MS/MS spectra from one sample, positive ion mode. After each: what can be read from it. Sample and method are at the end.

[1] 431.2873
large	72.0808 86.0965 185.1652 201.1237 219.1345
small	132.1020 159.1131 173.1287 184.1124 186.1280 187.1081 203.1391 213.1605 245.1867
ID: C20H39N4O6+; most likely C20H38N4O6 as [M+H]+. No structure assigned. Class: Polypeptides. Confidence 0.96. Eluted at 4.3 min.
Annotated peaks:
245.1867: C12H25N2O3+
219.1345: C9H19N2O4+
213.1605: C11H21N2O2+
203.1391: C9H19N2O3+
201.1237: C9H17N2O3+
187.1081: C8H15N2O3+
186.1280: C13H16N+
185.1652: C10H21N2O+
184.1124: C13H14N+
173.1287: C8H17N2O2+
159.1131: C7H15N2O2+
132.1020: C6H14NO2+
86.0965: C5H12N+
72.0808: C4H10N+

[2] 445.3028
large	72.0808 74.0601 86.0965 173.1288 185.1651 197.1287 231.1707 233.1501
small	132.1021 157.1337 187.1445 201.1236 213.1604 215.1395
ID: C21H41N4O6+; most likely C21H40N4O6 as [M+H]+. No structure assigned. Confidence 0.96. Eluted at 4.3 min.
Annotated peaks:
233.1501: C10H21N2O4+
231.1707: C11H23N2O3+
215.1395: C10H19N2O3+
213.1604: C11H21N2O2+
201.1236: C9H17N2O3+
197.1287: C10H17N2O2+
187.1445: C9H19N2O2+
185.1651: C10H21N2O+
173.1288: C8H17N2O2+
157.1337: C8H17N2O+
132.1021: C6H14NO2+
86.0965: C5H12N+
74.0601: C3H8NO+
72.0808: C4H10N+

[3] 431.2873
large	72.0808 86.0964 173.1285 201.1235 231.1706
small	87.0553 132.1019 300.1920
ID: C20H39N4O6+; most likely C20H38N4O6 as [M+H]+. No structure assigned. Confidence 0.98. Eluted at 4.4 min.
Annotated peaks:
300.1920: C14H26N3O4+
231.1706: C11H23N2O3+
201.1235: C9H17N2O3+
173.1285: C8H17N2O2+
86.0964: C5H12N+
72.0808: C4H10N+

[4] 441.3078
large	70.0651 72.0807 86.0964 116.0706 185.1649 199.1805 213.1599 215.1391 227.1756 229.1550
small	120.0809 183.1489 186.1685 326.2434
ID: C22H41N4O5+; most likely C22H40N4O5 as [M+H]+. No structure assigned. Confidence 0.99. Eluted at 4.4 min.
Annotated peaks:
326.2434: C17H32N3O3+
229.1550: C11H21N2O3+
227.1756: C12H23N2O2+
215.1391: C10H19N2O3+
213.1599: C11H21N2O2+
199.1805: C11H23N2O+
185.1649: C10H21N2O+
183.1489: C10H19N2O+
116.0706: C5H10NO2+
86.0964: C5H12N+
72.0807: C4H10N+
70.0651: C4H8N+

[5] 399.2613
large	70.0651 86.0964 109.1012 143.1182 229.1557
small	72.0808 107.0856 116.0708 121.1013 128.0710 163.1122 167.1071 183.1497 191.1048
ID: C19H35N4O5+; most likely C19H34N4O5 as [M+H]+. No structure assigned. Class: Polypeptides. Confidence 0.99. Eluted at 4.4 min.
Annotated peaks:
229.1557: C11H21N2O3+
191.1048: C10H13N3O+•
183.1497: C10H19N2O+
167.1071: C10H15O2+
163.1122: C11H15O+
143.1182: C7H15N2O+
128.0710: C6H10NO2+
121.1013: C9H13+
116.0708: C5H10NO2+
109.1012: C8H13+
107.0856: C8H11+
86.0964: C5H12N+
72.0808: C4H10N+
70.0651: C4H8N+

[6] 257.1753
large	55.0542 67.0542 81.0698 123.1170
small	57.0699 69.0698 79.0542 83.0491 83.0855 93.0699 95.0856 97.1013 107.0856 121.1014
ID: C14H25O4+; most likely C14H24O4 as [M+H]+. No structure assigned. Confidence 0.93. Eluted at 4.4 min.
Annotated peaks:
123.1170: C9H15+
121.1014: C9H13+
107.0856: C8H11+
97.1013: C7H13+
95.0856: C7H11+
93.0699: C7H9+
83.0855: C6H11+
83.0491: C5H7O+
81.0698: C6H9+
79.0542: C6H7+
69.0698: C5H9+
67.0542: C5H7+
57.0699: C4H9+
55.0542: C4H7+

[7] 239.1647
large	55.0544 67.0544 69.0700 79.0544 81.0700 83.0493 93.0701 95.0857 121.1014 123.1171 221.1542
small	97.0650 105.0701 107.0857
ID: Ion formula C14H23O3+; adduct and structure open. Confidence 1.00. Eluted at 4.4 min.
Annotated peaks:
221.1542: C14H21O2+
123.1171: C9H15+
121.1014: C9H13+
107.0857: C8H11+
105.0701: C8H9+
97.0650: C6H9O+
95.0857: C7H11+
93.0701: C7H9+
83.0493: C5H7O+
81.0700: C6H9+
79.0544: C6H7+
69.0700: C5H9+
67.0544: C5H7+
55.0544: C4H7+

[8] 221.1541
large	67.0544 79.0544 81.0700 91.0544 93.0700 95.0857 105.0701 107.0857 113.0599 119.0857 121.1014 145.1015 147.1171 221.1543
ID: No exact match. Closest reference: Walleminone, C=C1CC(O)C(O)C(C)C(=O)CC2C1CC2(C)C ([M+H-H2O]+ 235.1693), shifted by -14.0157 (-CH2). That gives C14H21O2+. Treat the relationship as a lead only. Co-elutes with scan 7, which gives this ion as a fragment: possibly formed in the source. Eluted at 4.5 min.
Annotated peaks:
221.1543: C14H21O2+ precursor
147.1171: C11H15+
145.1015: C11H13+
121.1014: C9H13+
119.0857: C9H11+
113.0599: C6H9O2+
107.0857: C8H11+
105.0701: C8H9+
95.0857: C7H11+
93.0700: C7H9+
91.0544: C7H7+
81.0700: C6H9+
79.0544: C6H7+
67.0544: C5H7+

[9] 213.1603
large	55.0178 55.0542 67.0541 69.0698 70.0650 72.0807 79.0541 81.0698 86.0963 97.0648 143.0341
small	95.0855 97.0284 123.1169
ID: C11H21N2O2+; most likely C11H20N2O2 as [M+H]+. No structure assigned. Confidence 0.99. Eluted at 4.5 min.
Annotated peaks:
123.1169: C9H15+
97.0648: C6H9O+
97.0284: C5H5O2+
95.0855: C7H11+
86.0963: C5H12N+
81.0698: C6H9+
79.0541: C6H7+
72.0807: C4H10N+
70.0650: C4H8N+
69.0698: C5H9+
67.0541: C5H7+
55.0542: C4H7+
55.0178: C3H3O+

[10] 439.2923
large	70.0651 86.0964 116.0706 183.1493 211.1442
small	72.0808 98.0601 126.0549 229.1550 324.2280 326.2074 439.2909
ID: C22H39N4O5+; most likely C22H38N4O5 as [M+H]+. No structure assigned. Class: Polypeptides. Confidence 0.97. Eluted at 4.5 min.
Annotated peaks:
439.2909: C22H39N4O5+ precursor
326.2074: C16H28N3O4+
324.2280: C17H30N3O3+
229.1550: C11H21N2O3+
211.1442: C11H19N2O2+
183.1493: C10H19N2O+
116.0706: C5H10NO2+
98.0601: C5H8NO+
86.0964: C5H12N+
72.0808: C4H10N+
70.0651: C4H8N+
Possible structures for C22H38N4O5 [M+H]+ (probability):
CC(C)CC(N)C(=O)N1CCCC1C(=O)N1CCCC1C(=O)NC(CC(C)C)C(=O)O 0.04
CCC(C)C(NC(=O)C1CCCN1C(=O)C1CCCN1C(=O)C(N)CC(C)C)C(=O)O (in silico) 0.04
CCC(C)C(N)C(=O)N1CCCC1C(=O)N1CCCC1C(=O)NC(C(=O)O)C(C)CC (in silico) 0.03
CCC(C)C(N)C(=O)N1CCCC1C(=O)N1CCCC1C(=O)NC(CC(C)C)C(=O)O (in silico) 0.03
something else 0.86

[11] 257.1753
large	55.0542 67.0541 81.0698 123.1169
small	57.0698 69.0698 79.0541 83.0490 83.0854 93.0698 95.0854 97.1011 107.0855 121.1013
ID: C14H25O4+; most likely C14H24O4 as [M+H]+. No structure assigned. Confidence 0.92. Eluted at 4.5 min.
Annotated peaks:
123.1169: C9H15+
121.1013: C9H13+
107.0855: C8H11+
97.1011: C7H13+
95.0854: C7H11+
93.0698: C7H9+
83.0854: C6H11+
83.0490: C5H7O+
81.0698: C6H9+
79.0541: C6H7+
69.0698: C5H9+
67.0541: C5H7+
57.0698: C4H9+
55.0542: C4H7+

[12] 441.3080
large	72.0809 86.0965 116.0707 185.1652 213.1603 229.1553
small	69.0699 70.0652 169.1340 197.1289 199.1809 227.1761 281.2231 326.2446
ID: C22H41N4O5+; most likely C22H40N4O5 as [M+H]+. No structure assigned. Confidence 0.98. Eluted at 4.6 min.
Annotated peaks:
326.2446: C17H32N3O3+
281.2231: C16H29N2O2+
229.1553: C11H21N2O3+
227.1761: C12H23N2O2+
213.1603: C11H21N2O2+
199.1809: C11H23N2O+
197.1289: C10H17N2O2+
185.1652: C10H21N2O+
169.1340: C9H17N2O+
116.0707: C5H10NO2+
86.0965: C5H12N+
72.0809: C4H10N+
70.0652: C4H8N+

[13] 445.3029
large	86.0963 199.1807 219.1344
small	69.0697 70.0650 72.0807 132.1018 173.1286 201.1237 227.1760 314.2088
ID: C21H41N4O6+; most likely C21H40N4O6 as [M+H]+. No structure assigned. Class: Polypeptides. Confidence 0.99. Eluted at 4.6 min.
Annotated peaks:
227.1760: C12H23N2O2+
219.1344: C9H19N2O4+
201.1237: C9H17N2O3+
199.1807: C11H23N2O+
173.1286: C8H17N2O2+
132.1018: C6H14NO2+
86.0963: C5H12N+
72.0807: C4H10N+
70.0650: C4H8N+
69.0697: C5H9+

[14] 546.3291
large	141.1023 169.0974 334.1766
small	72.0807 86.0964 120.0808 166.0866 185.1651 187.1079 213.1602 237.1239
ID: C28H44N5O6+; most likely C28H43N5O6 as [M+H]+. No structure assigned. Class: Polypeptides. Confidence 0.99. Eluted at 4.6 min.
Annotated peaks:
334.1766: C17H24N3O4+
237.1239: C12H17N2O3+
213.1602: C11H21N2O2+
187.1079: C8H15N2O3+
185.1651: C10H21N2O+
169.0974: C8H13N2O2+
166.0866: C9H12NO2+
141.1023: C7H13N2O+
86.0964: C5H12N+
72.0807: C4H10N+
Possible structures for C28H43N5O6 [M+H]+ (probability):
CCC(C)C(N)C(=O)NC(C(=O)N1CCCC1C(=O)NC(C)C(=O)NC(Cc1ccccc1)C(=O)O)C(C)C (in silico) 0.12
CC(C)CC(N)C(=O)NC(C(=O)N1CCCC1C(=O)NC(C)C(=O)NC(Cc1ccccc1)C(=O)O)C(C)C (in silico) 0.04
something else 0.84

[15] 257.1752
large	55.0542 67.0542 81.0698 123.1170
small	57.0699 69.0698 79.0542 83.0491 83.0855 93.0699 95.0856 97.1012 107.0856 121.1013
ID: C14H25O4+; most likely C14H24O4 as [M+H]+. No structure assigned. Confidence 0.93. Eluted at 4.6 min.
Annotated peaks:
123.1170: C9H15+
121.1013: C9H13+
107.0856: C8H11+
97.1012: C7H13+
95.0856: C7H11+
93.0699: C7H9+
83.0855: C6H11+
83.0491: C5H7O+
81.0698: C6H9+
79.0542: C6H7+
69.0698: C5H9+
67.0542: C5H7+
57.0699: C4H9+
55.0542: C4H7+

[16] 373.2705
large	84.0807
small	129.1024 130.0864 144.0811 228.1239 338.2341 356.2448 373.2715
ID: C19H37N2O5+; most likely C19H36N2O5 as [M+H]+. No structure assigned. Class: Carboxylic acids and derivatives. Confidence 0.89. Eluted at 4.6 min.
Annotated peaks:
373.2715: C19H37N2O5+ precursor
356.2448: C19H34NO5+
338.2341: C19H32NO4+
228.1239: C11H18NO4+
144.0811: C10H10N+
130.0864: C6H12NO2+
129.1024: C6H13N2O+
84.0807: C5H10N+

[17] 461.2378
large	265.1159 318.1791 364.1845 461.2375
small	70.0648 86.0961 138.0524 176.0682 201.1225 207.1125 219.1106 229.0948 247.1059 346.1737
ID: C21H34N4NaO6+; most likely C21H34N4O6 as [M+Na]+. No structure assigned. Confidence 0.94. Eluted at 4.6 min.
Annotated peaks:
461.2375: C21H34N4NaO6+ precursor
364.1845: C16H27N3NaO5+
346.1737: C16H25N3NaO4+
318.1791: C15H25N3NaO3+
265.1159: C11H18N2NaO4+
247.1059: C11H16N2NaO3+
229.0948: C11H14N2NaO2+
219.1106: C10H16N2NaO2+
207.1125: C11H15N2O2+
176.0682: C8H11NNaO2+
138.0524: C5H9NNaO2+
86.0961: C5H12N+
70.0648: C4H8N+

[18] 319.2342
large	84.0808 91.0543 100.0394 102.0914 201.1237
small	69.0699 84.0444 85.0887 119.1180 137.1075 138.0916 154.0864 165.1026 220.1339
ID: C14H31N4O4+; most likely C14H30N4O4 as [M+H]+. No structure assigned. Confidence 0.90. Eluted at 4.6 min.
Annotated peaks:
201.1237: C9H17N2O3+
165.1026: C9H13N2O+
154.0864: C8H12NO2+
138.0916: C8H12NO+
137.1075: C8H13N2+
119.1180: C5H15N2O+
102.0914: C5H12NO+
100.0394: C4H6NO2+
91.0543: C7H7+
84.0808: C5H10N+
84.0444: C4H6NO+
69.0699: C5H9+
Possible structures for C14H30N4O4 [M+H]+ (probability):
NCCCCCN(O)C(=O)CCC(=O)NCCCCCNO (in silico) 0.17
NCCCCCN(O)C(=O)CCC(=O)N(O)CCCCCN (in silico) 0.04
something else 0.79

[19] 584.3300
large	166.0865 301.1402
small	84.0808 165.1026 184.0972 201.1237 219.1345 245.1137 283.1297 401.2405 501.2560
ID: Ion formula C27H46N5O9+; adduct and structure open. Confidence 0.97. Eluted at 4.6 min.
Annotated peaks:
501.2560: C22H37N4O9+
401.2405: C18H33N4O6+
301.1402: C13H21N2O6+
283.1297: C13H19N2O5+
245.1137: C10H17N2O5+
201.1237: C9H17N2O3+
184.0972: C9H14NO3+
166.0865: C9H12NO2+
84.0808: C5H10N+

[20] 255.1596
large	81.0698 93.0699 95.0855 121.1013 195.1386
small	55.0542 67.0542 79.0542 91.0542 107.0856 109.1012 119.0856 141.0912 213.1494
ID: Ion formula C14H23O4+; adduct and structure open. Confidence 0.99. Eluted at 4.6 min.
Annotated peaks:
213.1494: C12H21O3+
195.1386: C12H19O2+
141.0912: C8H13O2+
121.1013: C9H13+
119.0856: C9H11+
109.1012: C8H13+
107.0856: C8H11+
95.0855: C7H11+
93.0699: C7H9+
91.0542: C7H7+
81.0698: C6H9+
79.0542: C6H7+
67.0542: C5H7+
55.0542: C4H7+

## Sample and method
Organism: Streptomyces coelicolor
MS platform: Orbitrap ID-X
Extract: butanol
Method: Orbitrap ID-X LC-MS/MS
Study: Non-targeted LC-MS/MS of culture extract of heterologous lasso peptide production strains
